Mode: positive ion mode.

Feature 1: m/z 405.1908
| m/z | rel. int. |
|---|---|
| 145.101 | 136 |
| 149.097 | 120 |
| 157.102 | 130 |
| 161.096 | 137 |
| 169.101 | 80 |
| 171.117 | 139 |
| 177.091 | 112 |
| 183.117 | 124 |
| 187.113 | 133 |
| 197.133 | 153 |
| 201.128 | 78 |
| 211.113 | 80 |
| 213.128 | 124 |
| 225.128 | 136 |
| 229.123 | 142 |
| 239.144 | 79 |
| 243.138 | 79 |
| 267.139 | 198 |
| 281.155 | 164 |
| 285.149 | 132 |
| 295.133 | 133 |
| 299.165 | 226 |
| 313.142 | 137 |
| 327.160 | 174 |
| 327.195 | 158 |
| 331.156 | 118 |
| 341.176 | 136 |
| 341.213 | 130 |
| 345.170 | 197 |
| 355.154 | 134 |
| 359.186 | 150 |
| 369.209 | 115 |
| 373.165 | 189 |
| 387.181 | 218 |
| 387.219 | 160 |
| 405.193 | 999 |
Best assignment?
Ion formula C22H29O7+; adduct and structure open. (p = 1.00). RT = 8.4 min.
Assigned peaks: 405.193 C22H29O7+ (precursor); 387.181 C22H27O6+ loss of H2O; 373.165 C21H25O6+ loss of CH4O; 359.186 C21H27O5+ loss of CH2O2; 355.154 C21H23O5+ loss of CH6O2; 345.170 C20H25O5+ loss of C2H4O2; 341.176 C21H25O4+ loss of CH2O2 + H2O; 327.195 C21H27O3+ loss of CH2O4; 327.160 C20H23O4+ loss of C2H6O3; 313.142 C19H21O4+ loss of C3H8O3; 299.165 C19H23O3+; 295.133 C19H19O3+; 285.149 C18H21O3+; 267.139 C18H19O2+; 243.138 C16H19O2+; 239.144 C17H19O+; 229.123 C15H17O2+; 225.128 C16H17O+; 213.128 C15H17O+; 201.128 C14H17O+; 197.133 C15H17+; 187.113 C13H15O+; 183.117 C14H15+; 177.091 C11H13O2+; 171.117 C13H15+; 169.101 C13H13+; 161.096 C11H13O+; 157.102 C12H13+; 149.097 C10H13O+; 145.101 C11H13+

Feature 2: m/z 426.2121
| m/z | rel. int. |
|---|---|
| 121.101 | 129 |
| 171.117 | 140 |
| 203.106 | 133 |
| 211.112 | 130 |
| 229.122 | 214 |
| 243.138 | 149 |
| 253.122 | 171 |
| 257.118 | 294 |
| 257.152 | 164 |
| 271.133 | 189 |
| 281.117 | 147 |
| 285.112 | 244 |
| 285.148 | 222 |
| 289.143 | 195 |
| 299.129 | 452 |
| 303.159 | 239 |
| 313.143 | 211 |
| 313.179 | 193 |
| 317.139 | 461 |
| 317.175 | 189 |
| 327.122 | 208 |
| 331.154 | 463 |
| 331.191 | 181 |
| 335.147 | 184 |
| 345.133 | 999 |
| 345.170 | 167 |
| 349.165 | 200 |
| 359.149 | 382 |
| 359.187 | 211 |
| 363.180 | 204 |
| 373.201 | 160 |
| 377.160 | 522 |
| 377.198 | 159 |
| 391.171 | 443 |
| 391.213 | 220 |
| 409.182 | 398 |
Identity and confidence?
C21H32NO8+; most likely C21H28O8 as [M+NH4]+. No structure assigned. (p = 0.96). RT = 8.3 min.
Assigned peaks: 377.160 C20H25O7+ loss of CH7NO; 363.180 C20H27O6+ loss of CH5NO2; 359.149 C20H23O6+ loss of CH9NO2; 349.165 C19H25O6+ loss of C2H7NO2; 345.170 C20H25O5+ loss of CH7NO3; 345.133 C19H21O6+ loss of C2H11NO2; 331.191 C20H27O4+ loss of CH5NO4; 331.154 C19H23O5+ loss of C2H9NO3; 327.122 C19H19O5+ loss of C2H13NO3; 317.175 C19H25O4+; 317.139 C18H21O5+; 313.179 C20H25O3+; 313.143 C19H21O4+; 303.159 C18H23O4+; 299.129 C18H19O4+; 289.143 C17H21O4+; 285.148 C18H21O3+; 281.117 C18H17O3+; 243.138 C16H19O2+; 229.122 C15H17O2+; 211.112 C15H15O+; 203.106 C13H15O2+; 171.117 C13H15+; 121.101 C9H13+

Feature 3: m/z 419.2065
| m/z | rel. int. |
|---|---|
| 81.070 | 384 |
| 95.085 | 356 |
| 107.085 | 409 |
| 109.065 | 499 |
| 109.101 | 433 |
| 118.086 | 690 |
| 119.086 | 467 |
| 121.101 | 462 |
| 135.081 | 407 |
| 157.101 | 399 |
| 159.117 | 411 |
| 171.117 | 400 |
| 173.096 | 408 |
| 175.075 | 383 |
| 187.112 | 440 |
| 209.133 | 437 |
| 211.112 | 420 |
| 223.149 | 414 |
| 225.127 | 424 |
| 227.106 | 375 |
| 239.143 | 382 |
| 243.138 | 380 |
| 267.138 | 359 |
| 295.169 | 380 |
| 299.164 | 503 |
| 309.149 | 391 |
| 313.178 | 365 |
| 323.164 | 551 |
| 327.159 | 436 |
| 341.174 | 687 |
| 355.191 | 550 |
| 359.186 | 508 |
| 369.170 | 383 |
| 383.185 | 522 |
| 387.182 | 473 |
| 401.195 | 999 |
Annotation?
Ion formula C23H31O7+; adduct and structure open. (p = 0.99). RT = 8.2 min.
Assigned peaks: 401.195 C23H29O6+ loss of H2O; 387.182 C22H27O6+ loss of CH4O; 383.185 C23H27O5+ loss of 2 H2O; 369.170 C22H25O5+ loss of CH6O2; 359.186 C21H27O5+ loss of C2H4O2; 355.191 C22H27O4+ loss of CH2O2 + H2O; 341.174 C21H25O4+ loss of C2H6O3; 327.159 C20H23O4+ loss of C3H8O3; 323.164 C21H23O3+ loss of C2H8O4; 309.149 C20H21O3+; 299.164 C19H23O3+; 295.169 C20H23O2+; 267.138 C18H19O2+; 243.138 C16H19O2+; 239.143 C17H19O+; 227.106 C15H15O2+; 225.127 C16H17O+; 223.149 C17H19+; 211.112 C15H15O+; 209.133 C16H17+; 187.112 C13H15O+; 175.075 C11H11O2+; 173.096 C12H13O+; 171.117 C13H15+; 159.117 C12H15+; 157.101 C12H13+; 135.081 C9H11O+; 121.101 C9H13+; 119.086 C9H11+; 109.101 C8H13+; 109.065 C7H9O+; 107.085 C8H11+; 95.085 C7H11+; 81.070 C6H9+

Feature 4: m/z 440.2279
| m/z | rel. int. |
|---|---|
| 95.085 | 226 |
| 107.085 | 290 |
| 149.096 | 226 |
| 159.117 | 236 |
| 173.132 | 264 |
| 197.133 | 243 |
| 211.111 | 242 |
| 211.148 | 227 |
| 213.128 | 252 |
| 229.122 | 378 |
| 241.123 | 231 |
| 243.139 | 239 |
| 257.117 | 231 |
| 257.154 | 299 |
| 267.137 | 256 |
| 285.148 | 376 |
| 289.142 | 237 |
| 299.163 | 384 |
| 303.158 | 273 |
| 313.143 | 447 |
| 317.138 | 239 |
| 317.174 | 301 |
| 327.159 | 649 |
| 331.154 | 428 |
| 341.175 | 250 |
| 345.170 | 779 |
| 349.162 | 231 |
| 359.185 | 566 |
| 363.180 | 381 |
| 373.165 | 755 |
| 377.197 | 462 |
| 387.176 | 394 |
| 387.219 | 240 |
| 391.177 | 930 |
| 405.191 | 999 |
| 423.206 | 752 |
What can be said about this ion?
C22H34NO8+; most likely C22H30O8 as [M+NH4]+. No structure assigned. (p = 0.95). RT = 8.2 min.
Assigned peaks: 405.191 C22H29O7+ loss of H2O + NH3; 377.197 C21H29O6+ loss of CH5NO2; 373.165 C21H25O6+ loss of CH9NO2; 363.180 C20H27O6+ loss of C2H7NO2; 359.185 C21H27O5+ loss of CH7NO3; 345.170 C20H25O5+ loss of C2H9NO3; 341.175 C21H25O4+ loss of CH9NO4; 331.154 C19H23O5+; 327.159 C20H23O4+; 317.174 C19H25O4+; 313.143 C19H21O4+; 303.158 C18H23O4+; 299.163 C19H23O3+; 257.154 C17H21O2+; 241.123 C16H17O2+; 229.122 C15H17O2+; 213.128 C15H17O+; 211.148 C16H19+; 211.111 C15H15O+; 197.133 C15H17+; 173.132 C13H17+; 159.117 C12H15+; 149.096 C10H13O+; 107.085 C8H11+; 95.085 C7H11+

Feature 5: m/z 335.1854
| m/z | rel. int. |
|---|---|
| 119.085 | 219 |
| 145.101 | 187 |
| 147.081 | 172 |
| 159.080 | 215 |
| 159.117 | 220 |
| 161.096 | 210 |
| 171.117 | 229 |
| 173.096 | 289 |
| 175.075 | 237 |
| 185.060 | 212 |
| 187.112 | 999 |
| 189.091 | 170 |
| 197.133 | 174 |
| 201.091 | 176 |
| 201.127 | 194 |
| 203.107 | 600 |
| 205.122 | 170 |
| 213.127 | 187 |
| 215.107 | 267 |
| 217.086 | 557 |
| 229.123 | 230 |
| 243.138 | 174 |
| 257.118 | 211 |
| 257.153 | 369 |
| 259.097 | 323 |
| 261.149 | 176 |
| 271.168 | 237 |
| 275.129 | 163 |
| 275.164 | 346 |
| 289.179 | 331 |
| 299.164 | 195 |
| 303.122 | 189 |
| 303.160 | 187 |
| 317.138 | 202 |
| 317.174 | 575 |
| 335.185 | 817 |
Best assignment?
Ion formula C19H27O5+; adduct and structure open. (p = 0.99). RT = 8.3 min.
Assigned peaks: 335.185 C19H27O5+ (precursor); 317.174 C19H25O4+ loss of H2O; 303.160 C18H23O4+ loss of CH4O; 299.164 C19H23O3+ loss of 2 H2O; 289.179 C18H25O3+ loss of CH2O2; 275.164 C17H23O3+ loss of C2H4O2; 275.129 C16H19O4+ loss of C3H8O; 271.168 C18H23O2+ loss of CH2O2 + H2O; 261.149 C16H21O3+ loss of C3H6O2; 257.153 C17H21O2+ loss of C2H6O3; 257.118 C16H17O3+ loss of C3H10O2; 243.138 C16H19O2+ loss of C3H8O3; 229.123 C15H17O2+; 217.086 C13H13O3+; 215.107 C14H15O2+; 213.127 C15H17O+; 205.122 C13H17O2+; 203.107 C13H15O2+; 201.127 C14H17O+; 201.091 C13H13O2+; 197.133 C15H17+; 189.091 C12H13O2+; 187.112 C13H15O+; 175.075 C11H11O2+; 173.096 C12H13O+; 171.117 C13H15+; 161.096 C11H13O+; 159.117 C12H15+; 159.080 C11H11O+; 147.081 C10H11O+; 145.101 C11H13+; 119.085 C9H11+

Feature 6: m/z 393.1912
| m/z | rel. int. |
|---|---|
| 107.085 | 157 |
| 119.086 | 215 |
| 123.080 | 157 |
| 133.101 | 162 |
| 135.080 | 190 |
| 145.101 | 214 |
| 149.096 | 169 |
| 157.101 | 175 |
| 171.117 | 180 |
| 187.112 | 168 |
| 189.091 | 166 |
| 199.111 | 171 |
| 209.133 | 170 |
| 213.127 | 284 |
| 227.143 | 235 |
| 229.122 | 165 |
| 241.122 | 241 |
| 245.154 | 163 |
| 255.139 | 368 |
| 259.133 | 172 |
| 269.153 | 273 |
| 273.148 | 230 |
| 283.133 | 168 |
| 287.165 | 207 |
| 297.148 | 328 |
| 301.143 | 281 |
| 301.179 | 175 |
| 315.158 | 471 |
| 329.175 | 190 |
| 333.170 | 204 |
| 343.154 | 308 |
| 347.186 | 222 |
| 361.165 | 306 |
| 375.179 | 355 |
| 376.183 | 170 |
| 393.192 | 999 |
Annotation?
Ion formula C21H29O7+; adduct and structure open. (p = 1.00). RT = 8.3 min.
Assigned peaks: 393.192 C21H29O7+ (precursor); 375.179 C21H27O6+ loss of H2O; 361.165 C20H25O6+ loss of CH4O; 347.186 C20H27O5+ loss of CH2O2; 343.154 C20H23O5+ loss of CH6O2; 333.170 C19H25O5+ loss of C2H4O2; 329.175 C20H25O4+ loss of CH2O2 + H2O; 315.158 C19H23O4+ loss of C2H6O3; 301.179 C19H25O3+ loss of C2H4O4; 301.143 C18H21O4+ loss of C3H8O3; 297.148 C19H21O3+ loss of C2H8O4; 287.165 C18H23O3+; 283.133 C18H19O3+; 273.148 C17H21O3+; 269.153 C18H21O2+; 259.133 C16H19O3+; 255.139 C17H19O2+; 245.154 C16H21O2+; 241.122 C16H17O2+; 229.122 C15H17O2+; 227.143 C16H19O+; 213.127 C15H17O+; 209.133 C16H17+; 199.111 C14H15O+; 189.091 C12H13O2+; 187.112 C13H15O+; 171.117 C13H15+; 157.101 C12H13+; 149.096 C10H13O+; 145.101 C11H13+; 135.080 C9H11O+; 133.101 C10H13+; 123.080 C8H11O+; 119.086 C9H11+; 107.085 C8H11+

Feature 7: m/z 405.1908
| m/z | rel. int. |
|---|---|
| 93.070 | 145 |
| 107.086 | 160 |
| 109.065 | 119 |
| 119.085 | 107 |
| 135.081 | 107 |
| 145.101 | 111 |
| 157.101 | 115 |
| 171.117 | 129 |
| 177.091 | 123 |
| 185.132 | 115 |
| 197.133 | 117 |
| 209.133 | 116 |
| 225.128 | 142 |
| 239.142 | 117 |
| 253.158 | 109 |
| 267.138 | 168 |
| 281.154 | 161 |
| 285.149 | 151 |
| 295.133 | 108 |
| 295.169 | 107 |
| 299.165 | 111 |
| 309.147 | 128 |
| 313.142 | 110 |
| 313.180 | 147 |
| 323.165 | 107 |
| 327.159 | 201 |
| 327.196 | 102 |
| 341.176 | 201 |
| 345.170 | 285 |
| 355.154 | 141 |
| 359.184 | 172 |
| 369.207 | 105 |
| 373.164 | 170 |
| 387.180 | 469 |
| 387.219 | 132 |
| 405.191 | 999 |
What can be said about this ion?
Ion formula C22H29O7+; adduct and structure open. Likely class: Prenol lipids. (p = 1.00). RT = 8.3 min.
Assigned peaks: 405.191 C22H29O7+ (precursor); 387.180 C22H27O6+ loss of H2O; 373.164 C21H25O6+ loss of CH4O; 359.184 C21H27O5+ loss of CH2O2; 355.154 C21H23O5+ loss of CH6O2; 345.170 C20H25O5+ loss of C2H4O2; 341.176 C21H25O4+ loss of CH2O2 + H2O; 327.196 C21H27O3+ loss of CH2O4; 327.159 C20H23O4+ loss of C2H6O3; 323.165 C21H23O3+ loss of CH6O4; 313.180 C20H25O3+ loss of C2H4O4; 309.147 C20H21O3+ loss of C2H8O4; 299.165 C19H23O3+; 295.169 C20H23O2+; 295.133 C19H19O3+; 285.149 C18H21O3+; 281.154 C19H21O2+; 267.138 C18H19O2+; 253.158 C18H21O+; 239.142 C17H19O+; 225.128 C16H17O+; 209.133 C16H17+; 197.133 C15H17+; 185.132 C14H17+; 177.091 C11H13O2+; 171.117 C13H15+; 157.101 C12H13+; 145.101 C11H13+; 135.081 C9H11O+; 119.085 C9H11+; 109.065 C7H9O+; 107.086 C8H11+; 93.070 C7H9+

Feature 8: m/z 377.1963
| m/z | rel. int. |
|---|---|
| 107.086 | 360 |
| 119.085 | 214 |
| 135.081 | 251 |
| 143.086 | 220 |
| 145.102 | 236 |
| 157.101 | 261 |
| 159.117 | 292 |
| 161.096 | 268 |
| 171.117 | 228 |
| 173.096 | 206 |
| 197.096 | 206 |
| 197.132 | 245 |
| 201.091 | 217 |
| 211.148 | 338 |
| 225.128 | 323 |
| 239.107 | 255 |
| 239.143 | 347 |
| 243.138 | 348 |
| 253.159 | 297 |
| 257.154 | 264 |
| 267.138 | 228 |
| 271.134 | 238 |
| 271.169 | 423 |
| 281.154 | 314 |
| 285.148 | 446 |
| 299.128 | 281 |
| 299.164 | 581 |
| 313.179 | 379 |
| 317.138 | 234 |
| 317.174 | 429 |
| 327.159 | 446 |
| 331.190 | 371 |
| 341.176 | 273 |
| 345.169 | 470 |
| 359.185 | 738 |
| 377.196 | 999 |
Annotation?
Ion formula C21H29O6+; adduct and structure open. (p = 1.00). RT = 8.3 min.
Assigned peaks: 377.196 C21H29O6+ (precursor); 359.185 C21H27O5+ loss of H2O; 345.169 C20H25O5+ loss of CH4O; 341.176 C21H25O4+ loss of 2 H2O; 331.190 C20H27O4+ loss of CH2O2; 327.159 C20H23O4+ loss of CH6O2; 317.174 C19H25O4+ loss of C2H4O2; 317.138 C18H21O5+ loss of C3H8O; 313.179 C20H25O3+ loss of CH2O2 + H2O; 299.164 C19H23O3+ loss of C2H6O3; 299.128 C18H19O4+ loss of C3H10O2; 285.148 C18H21O3+ loss of C3H8O3; 281.154 C19H21O2+ loss of C2H8O4; 271.169 C18H23O2+; 271.134 C17H19O3+; 267.138 C18H19O2+; 257.154 C17H21O2+; 253.159 C18H21O+; 243.138 C16H19O2+; 239.143 C17H19O+; 225.128 C16H17O+; 211.148 C16H19+; 201.091 C13H13O2+; 197.132 C15H17+; 197.096 C14H13O+; 173.096 C12H13O+; 171.117 C13H15+; 161.096 C11H13O+; 159.117 C12H15+; 157.101 C12H13+; 145.102 C11H13+; 143.086 C11H11+; 135.081 C9H11O+; 119.085 C9H11+; 107.086 C8H11+

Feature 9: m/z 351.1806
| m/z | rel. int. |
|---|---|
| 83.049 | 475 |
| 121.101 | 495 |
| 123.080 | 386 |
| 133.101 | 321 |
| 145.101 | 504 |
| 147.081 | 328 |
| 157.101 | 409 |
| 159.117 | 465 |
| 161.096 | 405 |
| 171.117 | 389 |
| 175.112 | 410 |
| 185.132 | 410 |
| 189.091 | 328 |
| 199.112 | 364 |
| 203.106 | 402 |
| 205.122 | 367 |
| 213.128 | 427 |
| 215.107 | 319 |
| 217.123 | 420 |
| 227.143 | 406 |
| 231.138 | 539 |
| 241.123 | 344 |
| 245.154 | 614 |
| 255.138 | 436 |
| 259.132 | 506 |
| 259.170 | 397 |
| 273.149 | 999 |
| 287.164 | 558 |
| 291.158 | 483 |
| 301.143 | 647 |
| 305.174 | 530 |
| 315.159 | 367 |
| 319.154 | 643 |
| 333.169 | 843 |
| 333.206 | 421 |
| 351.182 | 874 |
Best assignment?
C19H27O6+; most likely C19H26O6 as [M+H]+. No structure assigned. (p = 0.87). RT = 8.3 min.
Assigned peaks: 351.182 C19H27O6+ (precursor); 333.169 C19H25O5+ loss of H2O; 319.154 C18H23O5+ loss of CH4O; 315.159 C19H23O4+ loss of 2 H2O; 305.174 C18H25O4+ loss of CH2O2; 301.143 C18H21O4+ loss of CH6O2; 291.158 C17H23O4+ loss of C2H4O2; 287.164 C18H23O3+ loss of CH2O2 + H2O; 273.149 C17H21O3+ loss of C2H6O3; 259.170 C17H23O2+ loss of C2H4O4; 259.132 C16H19O3+ loss of C3H8O3; 255.138 C17H19O2+ loss of C2H8O4; 245.154 C16H21O2+; 241.123 C16H17O2+; 231.138 C15H19O2+; 227.143 C16H19O+; 217.123 C14H17O2+; 215.107 C14H15O2+; 213.128 C15H17O+; 205.122 C13H17O2+; 203.106 C13H15O2+; 199.112 C14H15O+; 189.091 C12H13O2+; 185.132 C14H17+; 175.112 C12H15O+; 171.117 C13H15+; 161.096 C11H13O+; 159.117 C12H15+; 157.101 C12H13+; 147.081 C10H11O+; 145.101 C11H13+; 133.101 C10H13+; 123.080 C8H11O+; 121.101 C9H13+; 83.049 C5H7O+

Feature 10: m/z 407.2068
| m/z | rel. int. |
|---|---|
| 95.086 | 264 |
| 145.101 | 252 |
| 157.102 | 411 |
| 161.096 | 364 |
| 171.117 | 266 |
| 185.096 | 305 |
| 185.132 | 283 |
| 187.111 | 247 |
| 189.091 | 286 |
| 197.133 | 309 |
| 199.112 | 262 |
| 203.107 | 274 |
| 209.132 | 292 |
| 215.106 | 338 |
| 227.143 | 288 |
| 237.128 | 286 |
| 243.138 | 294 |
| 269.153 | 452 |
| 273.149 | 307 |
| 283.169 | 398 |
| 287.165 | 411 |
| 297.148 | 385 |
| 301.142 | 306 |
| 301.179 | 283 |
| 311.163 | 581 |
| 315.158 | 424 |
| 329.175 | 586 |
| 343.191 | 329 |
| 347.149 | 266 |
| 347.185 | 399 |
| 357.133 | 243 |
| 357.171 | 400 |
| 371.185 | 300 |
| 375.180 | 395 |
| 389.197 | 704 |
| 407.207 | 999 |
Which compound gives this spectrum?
C22H31O7+; most likely C22H30O7 as [M+H]+. No structure assigned. (p = 0.92). RT = 8.2 min.
Ranked candidates for C22H30O7 [M+H]+: COC1=C(C)C2(O)CC(=O)OC3CC4C(C)CC(O)C(=O)C4(C)C(C)(C1=O)C32C (6%); Picrasin E, COC1=CC(C)C2CC3OC(=O)CC4(O)C(C)C5OCOC5C(C2(C)C1=O)C34C (4%); something else (90%)
Assigned peaks: 407.207 C22H31O7+ (precursor); 389.197 C22H29O6+ loss of H2O; 375.180 C21H27O6+ loss of CH4O; 371.185 C22H27O5+ loss of 2 H2O; 357.171 C21H25O5+ loss of CH6O2; 347.185 C20H27O5+ loss of C2H4O2; 347.149 C19H23O6+ loss of C3H8O; 343.191 C21H27O4+ loss of CH2O2 + H2O; 329.175 C20H25O4+ loss of C2H6O3; 315.158 C19H23O4+ loss of C3H8O3; 311.163 C20H23O3+ loss of C2H8O4; 301.179 C19H25O3+; 297.148 C19H21O3+; 287.165 C18H23O3+; 283.169 C19H23O2+; 273.149 C17H21O3+; 269.153 C18H21O2+; 243.138 C16H19O2+; 227.143 C16H19O+; 215.106 C14H15O2+; 209.132 C16H17+; 203.107 C13H15O2+; 199.112 C14H15O+; 197.133 C15H17+; 189.091 C12H13O2+; 187.111 C13H15O+; 185.132 C14H17+; 185.096 C13H13O+; 171.117 C13H15+; 161.096 C11H13O+; 157.102 C12H13+; 145.101 C11H13+; 95.086 C7H11+

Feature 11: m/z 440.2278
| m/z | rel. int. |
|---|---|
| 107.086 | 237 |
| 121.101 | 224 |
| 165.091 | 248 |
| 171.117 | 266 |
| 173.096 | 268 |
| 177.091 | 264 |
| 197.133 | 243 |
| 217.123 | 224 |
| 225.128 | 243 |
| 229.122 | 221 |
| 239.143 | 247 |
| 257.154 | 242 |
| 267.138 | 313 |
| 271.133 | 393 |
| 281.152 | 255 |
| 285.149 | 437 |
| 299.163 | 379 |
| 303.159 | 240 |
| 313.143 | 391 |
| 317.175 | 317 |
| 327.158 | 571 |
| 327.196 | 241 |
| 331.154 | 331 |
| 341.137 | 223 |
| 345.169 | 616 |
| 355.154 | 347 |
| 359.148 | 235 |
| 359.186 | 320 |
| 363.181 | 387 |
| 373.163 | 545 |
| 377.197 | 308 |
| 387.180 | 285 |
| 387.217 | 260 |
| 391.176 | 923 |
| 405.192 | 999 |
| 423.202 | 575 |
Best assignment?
C22H34NO8+; most likely C22H30O8 as [M+NH4]+. No structure assigned. (p = 0.95). RT = 8.3 min.
Assigned peaks: 423.202 C22H31O8+ loss of NH3; 405.192 C22H29O7+ loss of H2O + NH3; 391.176 C21H27O7+ loss of CH7NO; 387.180 C22H27O6+ loss of 2 H2O + NH3; 377.197 C21H29O6+ loss of CH5NO2; 363.181 C20H27O6+ loss of C2H7NO2; 359.186 C21H27O5+ loss of CH7NO3; 359.148 C20H23O6+ loss of C2H11NO2; 355.154 C21H23O5+ loss of CH11NO3; 345.169 C20H25O5+ loss of C2H9NO3; 341.137 C20H21O5+ loss of C2H13NO3; 331.154 C19H23O5+; 327.196 C21H27O3+; 327.158 C20H23O4+; 317.175 C19H25O4+; 313.143 C19H21O4+; 303.159 C18H23O4+; 299.163 C19H23O3+; 257.154 C17H21O2+; 239.143 C17H19O+; 229.122 C15H17O2+; 225.128 C16H17O+; 217.123 C14H17O2+; 197.133 C15H17+; 177.091 C11H13O2+; 173.096 C12H13O+; 171.117 C13H15+; 165.091 C10H13O2+; 121.101 C9H13+; 107.086 C8H11+

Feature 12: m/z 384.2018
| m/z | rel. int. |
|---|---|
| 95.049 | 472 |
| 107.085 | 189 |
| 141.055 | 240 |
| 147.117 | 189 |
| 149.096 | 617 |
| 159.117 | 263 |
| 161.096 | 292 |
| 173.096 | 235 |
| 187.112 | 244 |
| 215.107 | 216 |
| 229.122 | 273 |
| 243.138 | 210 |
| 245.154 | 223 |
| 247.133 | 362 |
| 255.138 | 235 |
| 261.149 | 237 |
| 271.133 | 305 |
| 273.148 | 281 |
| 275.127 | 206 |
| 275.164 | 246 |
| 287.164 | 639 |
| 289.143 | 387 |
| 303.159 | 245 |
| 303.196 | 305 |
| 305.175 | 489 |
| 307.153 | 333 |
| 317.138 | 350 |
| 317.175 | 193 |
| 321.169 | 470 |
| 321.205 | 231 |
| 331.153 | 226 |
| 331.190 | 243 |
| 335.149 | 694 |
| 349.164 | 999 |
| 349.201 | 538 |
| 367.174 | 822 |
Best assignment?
C19H30NO7+; most likely C19H26O7 as [M+NH4]+. No structure assigned. (p = 0.99). RT = 8.3 min.
Assigned peaks: 367.174 C19H27O7+ loss of NH3; 349.164 C19H25O6+ loss of H2O + NH3; 335.149 C18H23O6+ loss of CH7NO; 331.153 C19H23O5+ loss of 2 H2O + NH3; 321.169 C18H25O5+ loss of CH5NO2; 317.138 C18H21O5+ loss of CH9NO2; 307.153 C17H23O5+ loss of C2H7NO2; 305.175 C18H25O4+ loss of CH5NO3; 303.159 C18H23O4+ loss of CH7NO3; 289.143 C17H21O4+ loss of C2H9NO3; 287.164 C18H23O3+ loss of CH7NO4; 275.164 C17H23O3+; 275.127 C16H19O4+; 273.148 C17H21O3+; 271.133 C17H19O3+; 261.149 C16H21O3+; 255.138 C17H19O2+; 247.133 C15H19O3+; 245.154 C16H21O2+; 243.138 C16H19O2+; 187.112 C13H15O+; 173.096 C12H13O+; 161.096 C11H13O+; 159.117 C12H15+; 149.096 C10H13O+; 147.117 C11H15+; 141.055 C7H9O3+; 107.085 C8H11+; 95.049 C6H7O+

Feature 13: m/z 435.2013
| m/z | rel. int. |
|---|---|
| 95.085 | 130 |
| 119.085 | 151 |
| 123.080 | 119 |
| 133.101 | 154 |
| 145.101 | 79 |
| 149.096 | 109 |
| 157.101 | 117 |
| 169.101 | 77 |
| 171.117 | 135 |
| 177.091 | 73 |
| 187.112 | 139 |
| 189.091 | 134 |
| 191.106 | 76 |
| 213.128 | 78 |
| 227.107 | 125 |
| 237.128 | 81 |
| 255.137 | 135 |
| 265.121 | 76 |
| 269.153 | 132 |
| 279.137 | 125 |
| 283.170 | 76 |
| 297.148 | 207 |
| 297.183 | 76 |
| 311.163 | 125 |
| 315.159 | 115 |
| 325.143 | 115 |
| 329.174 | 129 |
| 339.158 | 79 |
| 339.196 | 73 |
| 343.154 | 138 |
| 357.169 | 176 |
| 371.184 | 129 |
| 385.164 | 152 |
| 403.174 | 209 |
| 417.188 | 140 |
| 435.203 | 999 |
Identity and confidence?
C23H31O8+; most likely C23H30O8 as [M+H]+. No structure assigned. Likely class: Prenol lipids. (p = 0.91). RT = 8.3 min.
Assigned peaks: 435.203 C23H31O8+ (precursor); 403.174 C22H27O7+ loss of CH4O; 385.164 C22H25O6+ loss of CH6O2; 371.184 C22H27O5+ loss of CH2O2 + H2O; 357.169 C21H25O5+ loss of C2H6O3; 343.154 C20H23O5+ loss of C3H8O3; 339.196 C22H27O3+ loss of CH4O5; 339.158 C21H23O4+ loss of C2H8O4; 329.174 C20H25O4+; 325.143 C20H21O4+; 315.159 C19H23O4+; 311.163 C20H23O3+; 297.148 C19H21O3+; 283.170 C19H23O2+; 269.153 C18H21O2+; 255.137 C17H19O2+; 237.128 C17H17O+; 227.107 C15H15O2+; 213.128 C15H17O+; 191.106 C12H15O2+; 189.091 C12H13O2+; 187.112 C13H15O+; 177.091 C11H13O2+; 171.117 C13H15+; 169.101 C13H13+; 157.101 C12H13+; 149.096 C10H13O+; 145.101 C11H13+; 133.101 C10H13+; 123.080 C8H11O+; 119.085 C9H11+; 95.085 C7H11+

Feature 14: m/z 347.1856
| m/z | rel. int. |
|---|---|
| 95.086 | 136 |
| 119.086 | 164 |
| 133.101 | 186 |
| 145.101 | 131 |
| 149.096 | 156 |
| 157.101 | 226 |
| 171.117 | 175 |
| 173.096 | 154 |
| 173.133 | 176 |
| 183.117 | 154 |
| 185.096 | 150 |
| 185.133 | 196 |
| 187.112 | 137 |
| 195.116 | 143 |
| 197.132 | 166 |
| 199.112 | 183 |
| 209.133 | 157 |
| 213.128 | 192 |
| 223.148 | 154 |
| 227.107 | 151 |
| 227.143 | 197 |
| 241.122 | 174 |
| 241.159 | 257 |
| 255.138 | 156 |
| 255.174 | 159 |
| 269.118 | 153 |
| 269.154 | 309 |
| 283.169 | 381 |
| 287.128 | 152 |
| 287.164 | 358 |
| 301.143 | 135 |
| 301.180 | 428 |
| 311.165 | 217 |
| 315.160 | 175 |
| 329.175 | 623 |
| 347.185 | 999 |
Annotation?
Ion formula C20H27O5+; adduct and structure open. (p = 0.99). RT = 8.2 min.
Assigned peaks: 347.185 C20H27O5+ (precursor); 329.175 C20H25O4+ loss of H2O; 315.160 C19H23O4+ loss of CH4O; 311.165 C20H23O3+ loss of 2 H2O; 301.180 C19H25O3+ loss of CH2O2; 301.143 C18H21O4+ loss of C2H6O; 287.164 C18H23O3+ loss of C2H4O2; 287.128 C17H19O4+ loss of C3H8O; 283.169 C19H23O2+ loss of CH2O2 + H2O; 269.154 C18H21O2+ loss of C2H6O3; 269.118 C17H17O3+ loss of C3H10O2; 255.174 C18H23O+ loss of C2H4O4; 255.138 C17H19O2+ loss of C3H8O3; 241.159 C17H21O+; 241.122 C16H17O2+; 227.143 C16H19O+; 227.107 C15H15O2+; 223.148 C17H19+; 213.128 C15H17O+; 209.133 C16H17+; 199.112 C14H15O+; 197.132 C15H17+; 195.116 C15H15+; 187.112 C13H15O+; 185.133 C14H17+; 185.096 C13H13O+; 183.117 C14H15+; 173.133 C13H17+; 173.096 C12H13O+; 171.117 C13H15+; 157.101 C12H13+; 149.096 C10H13O+; 145.101 C11H13+; 133.101 C10H13+; 119.086 C9H11+; 95.086 C7H11+

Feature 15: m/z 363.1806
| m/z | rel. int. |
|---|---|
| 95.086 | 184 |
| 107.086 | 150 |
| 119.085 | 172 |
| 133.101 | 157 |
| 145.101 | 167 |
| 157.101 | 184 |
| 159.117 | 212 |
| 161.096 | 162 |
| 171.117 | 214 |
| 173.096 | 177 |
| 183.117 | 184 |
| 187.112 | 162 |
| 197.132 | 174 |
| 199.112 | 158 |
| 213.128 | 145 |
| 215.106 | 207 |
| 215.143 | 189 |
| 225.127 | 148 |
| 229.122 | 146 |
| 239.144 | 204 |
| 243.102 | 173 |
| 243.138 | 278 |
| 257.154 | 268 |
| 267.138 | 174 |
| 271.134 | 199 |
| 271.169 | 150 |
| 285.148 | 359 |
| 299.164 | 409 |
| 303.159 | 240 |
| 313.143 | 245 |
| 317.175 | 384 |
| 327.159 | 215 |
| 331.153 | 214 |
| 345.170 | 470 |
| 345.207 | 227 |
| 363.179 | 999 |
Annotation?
Ion formula C20H27O6+; adduct and structure open. (p = 1.00). RT = 8.2 min.
Assigned peaks: 363.179 C20H27O6+ (precursor); 345.170 C20H25O5+ loss of H2O; 331.153 C19H23O5+ loss of CH4O; 327.159 C20H23O4+ loss of 2 H2O; 317.175 C19H25O4+ loss of CH2O2; 313.143 C19H21O4+ loss of CH6O2; 303.159 C18H23O4+ loss of C2H4O2; 299.164 C19H23O3+ loss of CH2O2 + H2O; 285.148 C18H21O3+ loss of C2H6O3; 271.169 C18H23O2+ loss of C2H4O4; 271.134 C17H19O3+ loss of C3H8O3; 267.138 C18H19O2+ loss of C2H8O4; 257.154 C17H21O2+; 243.138 C16H19O2+; 243.102 C15H15O3+; 239.144 C17H19O+; 229.122 C15H17O2+; 225.127 C16H17O+; 215.143 C15H19O+; 215.106 C14H15O2+; 213.128 C15H17O+; 199.112 C14H15O+; 197.132 C15H17+; 187.112 C13H15O+; 183.117 C14H15+; 173.096 C12H13O+; 171.117 C13H15+; 161.096 C11H13O+; 159.117 C12H15+; 157.101 C12H13+; 145.101 C11H13+; 133.101 C10H13+; 119.085 C9H11+; 107.086 C8H11+; 95.086 C7H11+

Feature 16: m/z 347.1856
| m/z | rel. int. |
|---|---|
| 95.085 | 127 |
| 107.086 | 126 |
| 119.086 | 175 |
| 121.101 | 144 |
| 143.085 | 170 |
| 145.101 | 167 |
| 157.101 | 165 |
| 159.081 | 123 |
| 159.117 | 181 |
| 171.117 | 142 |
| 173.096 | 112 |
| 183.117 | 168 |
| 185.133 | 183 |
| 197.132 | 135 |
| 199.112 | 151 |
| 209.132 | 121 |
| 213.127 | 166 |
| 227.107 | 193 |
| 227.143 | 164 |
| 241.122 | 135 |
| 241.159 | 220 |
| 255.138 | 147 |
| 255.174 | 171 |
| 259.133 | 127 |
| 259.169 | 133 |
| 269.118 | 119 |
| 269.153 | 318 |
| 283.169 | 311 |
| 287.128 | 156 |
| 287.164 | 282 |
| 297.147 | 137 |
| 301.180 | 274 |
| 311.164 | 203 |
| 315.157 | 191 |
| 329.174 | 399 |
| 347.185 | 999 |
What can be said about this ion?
Ion formula C20H27O5+; adduct and structure open. (p = 1.00). RT = 8.4 min.
Assigned peaks: 347.185 C20H27O5+ (precursor); 329.174 C20H25O4+ loss of H2O; 311.164 C20H23O3+ loss of 2 H2O; 301.180 C19H25O3+ loss of CH2O2; 297.147 C19H21O3+ loss of CH6O2; 287.164 C18H23O3+ loss of C2H4O2; 287.128 C17H19O4+ loss of C3H8O; 283.169 C19H23O2+ loss of CH2O2 + H2O; 269.153 C18H21O2+ loss of C2H6O3; 269.118 C17H17O3+ loss of C3H10O2; 259.169 C17H23O2+ loss of C3H4O3; 259.133 C16H19O3+ loss of C4H8O2; 255.174 C18H23O+ loss of C2H4O4; 255.138 C17H19O2+ loss of C3H8O3; 241.159 C17H21O+; 241.122 C16H17O2+; 227.143 C16H19O+; 227.107 C15H15O2+; 213.127 C15H17O+; 209.132 C16H17+; 199.112 C14H15O+; 197.132 C15H17+; 185.133 C14H17+; 183.117 C14H15+; 173.096 C12H13O+; 171.117 C13H15+; 159.117 C12H15+; 159.081 C11H11O+; 157.101 C12H13+; 145.101 C11H13+; 143.085 C11H11+; 121.101 C9H13+; 119.086 C9H11+; 107.086 C8H11+; 95.085 C7H11+

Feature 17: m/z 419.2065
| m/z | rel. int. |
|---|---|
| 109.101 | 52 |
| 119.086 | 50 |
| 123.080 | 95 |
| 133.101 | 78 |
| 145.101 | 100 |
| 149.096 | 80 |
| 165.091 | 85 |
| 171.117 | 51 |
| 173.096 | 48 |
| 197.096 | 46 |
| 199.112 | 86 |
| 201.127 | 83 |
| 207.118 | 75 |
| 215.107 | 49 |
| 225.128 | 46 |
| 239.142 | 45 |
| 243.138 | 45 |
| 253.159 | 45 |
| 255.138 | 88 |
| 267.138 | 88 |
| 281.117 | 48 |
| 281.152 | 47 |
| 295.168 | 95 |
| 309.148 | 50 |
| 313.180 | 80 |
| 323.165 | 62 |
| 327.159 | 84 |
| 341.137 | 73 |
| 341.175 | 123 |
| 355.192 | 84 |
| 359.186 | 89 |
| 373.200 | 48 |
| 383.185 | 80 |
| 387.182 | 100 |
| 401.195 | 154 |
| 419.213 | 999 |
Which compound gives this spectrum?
No confident match or formula. RT = 8.3 min

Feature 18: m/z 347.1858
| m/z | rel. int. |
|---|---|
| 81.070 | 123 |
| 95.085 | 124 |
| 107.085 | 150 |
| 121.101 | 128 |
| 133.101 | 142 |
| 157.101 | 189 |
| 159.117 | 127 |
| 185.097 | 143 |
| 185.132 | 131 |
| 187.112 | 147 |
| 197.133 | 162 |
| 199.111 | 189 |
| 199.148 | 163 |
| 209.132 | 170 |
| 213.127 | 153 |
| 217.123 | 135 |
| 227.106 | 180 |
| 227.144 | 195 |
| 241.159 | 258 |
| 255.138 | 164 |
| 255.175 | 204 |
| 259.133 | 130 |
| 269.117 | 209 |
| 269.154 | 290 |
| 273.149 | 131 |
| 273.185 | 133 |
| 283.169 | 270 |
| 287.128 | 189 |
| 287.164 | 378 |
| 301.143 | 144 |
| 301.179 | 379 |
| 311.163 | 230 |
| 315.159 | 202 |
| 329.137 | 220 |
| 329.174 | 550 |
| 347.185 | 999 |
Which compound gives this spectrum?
Ion formula C20H27O5+; adduct and structure open. (p = 0.99). RT = 8.3 min.
Assigned peaks: 347.185 C20H27O5+ (precursor); 329.174 C20H25O4+ loss of H2O; 315.159 C19H23O4+ loss of CH4O; 311.163 C20H23O3+ loss of 2 H2O; 301.179 C19H25O3+ loss of CH2O2; 301.143 C18H21O4+ loss of C2H6O; 287.164 C18H23O3+ loss of C2H4O2; 287.128 C17H19O4+ loss of C3H8O; 283.169 C19H23O2+ loss of CH2O2 + H2O; 273.185 C18H25O2+ loss of C2H2O3; 273.149 C17H21O3+ loss of C3H6O2; 269.154 C18H21O2+ loss of C2H6O3; 269.117 C17H17O3+ loss of C3H10O2; 259.133 C16H19O3+ loss of C4H8O2; 255.175 C18H23O+ loss of C2H4O4; 255.138 C17H19O2+ loss of C3H8O3; 241.159 C17H21O+; 227.144 C16H19O+; 227.106 C15H15O2+; 217.123 C14H17O2+; 213.127 C15H17O+; 209.132 C16H17+; 199.148 C15H19+; 199.111 C14H15O+; 197.133 C15H17+; 187.112 C13H15O+; 185.132 C14H17+; 185.097 C13H13O+; 159.117 C12H15+; 157.101 C12H13+; 133.101 C10H13+; 121.101 C9H13+; 107.085 C8H11+; 95.085 C7H11+; 81.070 C6H9+

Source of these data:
Source given for the study: environmental samples
Mass spectrometer: Q Exactive
Study design: Dissolved organic matter was collected from the Eastern Tropical North Pacific oxygen minimum zone on cruises, plus Station M and GOSHIP samples. The design covers depth profiles, OMZ, oxycline and surface waters, and incubation experiments.
Sample: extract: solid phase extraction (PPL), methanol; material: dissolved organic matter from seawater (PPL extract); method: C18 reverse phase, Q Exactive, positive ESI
Title: Lab ETNP 2017 and 2018
Keywords: DOM, marine metabolomes
